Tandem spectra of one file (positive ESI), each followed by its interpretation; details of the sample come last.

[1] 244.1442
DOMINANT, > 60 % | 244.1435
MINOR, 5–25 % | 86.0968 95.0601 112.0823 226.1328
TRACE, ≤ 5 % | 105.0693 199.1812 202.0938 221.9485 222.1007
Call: C14H18N3O+; most likely C14H17N3O as [M+H]+. No structure assigned. (p = 0.94). Elutes at 2.1 min.
Annotated peaks: 244.1435 C14H18N3O+ (precursor); 226.1328 C14H16N3+ (H2O lost); 105.0693 C8H9+; 95.0601 C5H7N2+; 86.0968 C5H12N+

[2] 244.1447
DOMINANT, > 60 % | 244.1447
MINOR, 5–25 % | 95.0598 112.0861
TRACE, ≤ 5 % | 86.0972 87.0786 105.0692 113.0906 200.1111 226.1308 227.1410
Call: C14H18N3O+; most likely C14H17N3O as [M+H]+. No structure assigned. (p = 0.97). Elutes at 2.1 min.
Annotated peaks: 244.1447 C14H18N3O+ (precursor); 112.0861 C5H10N3+; 105.0692 C8H9+; 95.0598 C5H7N2+; 86.0972 C5H12N+
Ranked candidates for C14H17N3O [M+H]+: N-[2-(1H-imidazol-2-yl)ethyl]-3-phenylpropanamide, O=C(CCc1ccccc1)NCCc1ncc[nH]1, p=0.22; N-[2-(1H-imidazol-2-yl)ethyl]-2-(4-methylphenyl)acetamide, Cc1ccc(CC(=O)NCCc2ncc[nH]2)cc1, p=0.12; N-[2-(1H-imidazol-2-yl)ethyl]-2-(3-methylphenyl)acetamide, Cc1cccc(CC(=O)NCCc2ncc[nH]2)c1, p=0.06; N-[2-(1H-imidazol-5-yl)ethyl]-3-phenylpropanamide, O=C(CCc1ccccc1)NCCc1cnc[nH]1, p=0.05; not listed, p=0.55

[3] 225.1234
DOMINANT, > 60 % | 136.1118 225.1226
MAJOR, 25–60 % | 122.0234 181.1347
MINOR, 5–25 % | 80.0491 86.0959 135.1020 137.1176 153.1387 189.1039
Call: C11H17N2O3+; most likely C11H16N2O3 as [M+H]+. No structure assigned. (p = 0.91). Elutes at 2.1 min.
Annotated peaks: 225.1226 C11H17N2O3+ (precursor); 153.1387 C9H17N2+ (C2O3 lost); 136.1118 C9H14N+ (C2H3NO3 lost); 122.0234 C6H4NO2+; 86.0959 C5H12N+; 80.0491 C5H6N+
Ranked candidates for C11H16N2O3 [M+H]+: NCCCCCn1c(C=O)ccc1C(=O)O (in silico), p=0.12; not listed, p=0.88

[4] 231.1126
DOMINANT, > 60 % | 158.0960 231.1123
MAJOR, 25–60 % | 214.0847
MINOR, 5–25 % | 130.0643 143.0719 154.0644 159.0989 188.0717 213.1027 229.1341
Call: [M+H]+ of C13H14N2O2. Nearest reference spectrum Tetrahydroharman-3-carboxylic acid, CC1NC(C(=O)O)Cc2c1[nH]c1ccccc21; the fit is partial, so an isomer is as likely. Elutes at 2.2 min.
Annotated peaks: 231.1123 C13H15N2O2+ (precursor); 214.0847 C13H12NO2+ (NH3 lost); 158.0960 C11H12N+ (C2H3NO2 lost); 154.0644 C11H8N+ (C2H7NO2 lost); 143.0719 C10H9N+•; 130.0643 C9H8N+

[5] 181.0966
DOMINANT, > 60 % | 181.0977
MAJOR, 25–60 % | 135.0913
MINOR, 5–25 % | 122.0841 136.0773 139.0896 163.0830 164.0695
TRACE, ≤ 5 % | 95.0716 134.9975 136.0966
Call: The ion is C9H13N2O2+. (p = 0.97). Elutes at 2.2 min.
Annotated peaks: 181.0977 C9H13N2O2+ (precursor); 164.0695 C9H10NO2+ (NH3 lost); 135.0913 C8H11N2+ (CH2O2 lost); 122.0841 C7H10N2+•

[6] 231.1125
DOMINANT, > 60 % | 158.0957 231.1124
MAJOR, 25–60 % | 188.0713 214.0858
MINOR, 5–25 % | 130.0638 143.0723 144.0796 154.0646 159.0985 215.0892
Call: Level 3: C13H14N2O2 | [M+H]+ | Tetrahydroharman-3-carboxylic acid or isomer | c12c([nH]c3ccccc13)C(C)NC(C(=O)O)C2. Elutes at 2.2 min.
Annotated peaks: 231.1124 C13H15N2O2+ (precursor); 214.0858 C13H12NO2+ (NH3 lost); 188.0713 C11H10NO2+ (C2H5N lost); 158.0957 C11H12N+ (C2H3NO2 lost); 154.0646 C11H8N+ (C2H7NO2 lost); 144.0796 C10H10N+ (C3H5NO2 lost); 143.0723 C10H9N+•; 130.0638 C9H8N+

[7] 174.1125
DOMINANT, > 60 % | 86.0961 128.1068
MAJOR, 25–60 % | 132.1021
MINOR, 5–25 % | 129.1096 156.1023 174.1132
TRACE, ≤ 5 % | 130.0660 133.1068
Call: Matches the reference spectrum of N-acetyl-l-leucine. Formula C8H15NO3, ion [M+H]+, structure CC(=O)NC(CC(C)C)C(=O)O. Could also be N-Acetyl-D-allo-isoleucine (CCC(C)C(NC(C)=O)C(=O)O). Elutes at 2.2 min.
Annotated peaks: 174.1132 C8H16NO3+ (precursor); 156.1023 C8H14NO2+ (H2O lost); 132.1021 C6H14NO2+ (C2H2O lost); 128.1068 C7H14NO+ (CH2O2 lost); 86.0961 C5H12N+ (C3H4O3 lost)

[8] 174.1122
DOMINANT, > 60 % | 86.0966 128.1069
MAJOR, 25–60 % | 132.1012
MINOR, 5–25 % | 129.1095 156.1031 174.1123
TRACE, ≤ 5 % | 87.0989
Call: Putatively N-acetyl-l-leucine (C8H15NO3, [M+H]+): CC(=O)NC(CC(C)C)C(=O)O The spectrum does not separate it from N-Acetyl-D-allo-isoleucine (CCC(C)C(NC(C)=O)C(=O)O). Elutes at 2.2 min.
Annotated peaks: 174.1123 C8H16NO3+ (precursor); 132.1012 C6H14NO2+ (C2H2O lost); 128.1069 C7H14NO+ (CH2O2 lost); 86.0966 C5H12N+ (C3H4O3 lost)

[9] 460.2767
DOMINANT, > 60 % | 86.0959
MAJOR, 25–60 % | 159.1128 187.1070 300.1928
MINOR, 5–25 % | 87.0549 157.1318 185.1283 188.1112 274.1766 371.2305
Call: C20H38N5O7+; most likely C20H37N5O7 as [M+H]+. No structure assigned. (p = 0.91). Elutes at 2.2 min.
Annotated peaks: 274.1766 C12H24N3O4+; 187.1070 C8H15N2O3+; 185.1283 C9H17N2O2+; 159.1128 C7H15N2O2+; 87.0549 C3H7N2O+; 86.0959 C5H12N+
Ranked candidates for C20H37N5O7 [M+H]+: CCC(C)C(NC(=O)C(NC(=O)C(N)CO)C(C)C)C(=O)NC(C)C(=O)NC(C)C(=O)O (in silico), p=0.11; not listed, p=0.89

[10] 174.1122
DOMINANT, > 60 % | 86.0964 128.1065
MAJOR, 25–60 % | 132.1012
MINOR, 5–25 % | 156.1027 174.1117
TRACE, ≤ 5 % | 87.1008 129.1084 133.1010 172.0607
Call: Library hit: N-acetyl-l-leucine; C8H15NO3; [M+H]+; CC(=O)NC(CC(C)C)C(=O)O. Stereochemistry is not determined. Elutes at 2.2 min.
Annotated peaks: 174.1117 C8H16NO3+ (precursor); 132.1012 C6H14NO2+ (C2H2O lost); 128.1065 C7H14NO+ (CH2O2 lost); 86.0964 C5H12N+ (C3H4O3 lost)

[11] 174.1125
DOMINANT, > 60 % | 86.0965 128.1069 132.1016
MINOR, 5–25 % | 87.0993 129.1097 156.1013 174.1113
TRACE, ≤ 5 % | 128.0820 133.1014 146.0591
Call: C8H15NO3, seen as [M+H]+. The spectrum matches N-acetyl-l-leucine, CC(=O)NC(CC(C)C)C(=O)O (MSI level 2). No standard was run, so an isomer is possible. Elutes at 2.3 min.
Annotated peaks: 174.1113 C8H16NO3+ (precursor); 156.1013 C8H14NO2+ (H2O lost); 132.1016 C6H14NO2+ (C2H2O lost); 128.1069 C7H14NO+ (CH2O2 lost); 86.0965 C5H12N+ (C3H4O3 lost)

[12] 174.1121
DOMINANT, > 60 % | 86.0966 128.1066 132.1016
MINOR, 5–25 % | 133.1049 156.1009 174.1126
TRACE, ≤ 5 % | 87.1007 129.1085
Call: Putatively N-acetyl-l-leucine (C8H15NO3, [M+H]+): CC(=O)NC(CC(C)C)C(=O)O No standard was run, so an isomer is possible. Elutes at 2.3 min.
Annotated peaks: 174.1126 C8H16NO3+ (precursor); 156.1009 C8H14NO2+ (H2O lost); 132.1016 C6H14NO2+ (C2H2O lost); 128.1066 C7H14NO+ (CH2O2 lost); 86.0966 C5H12N+ (C3H4O3 lost)

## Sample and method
Source: Homo sapiens
Mass spectrometer: maXis
Material: feces
Clinical group: healthy
Extract: methanol-water (1:1)
Method: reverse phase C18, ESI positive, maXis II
Study: twin study
Repository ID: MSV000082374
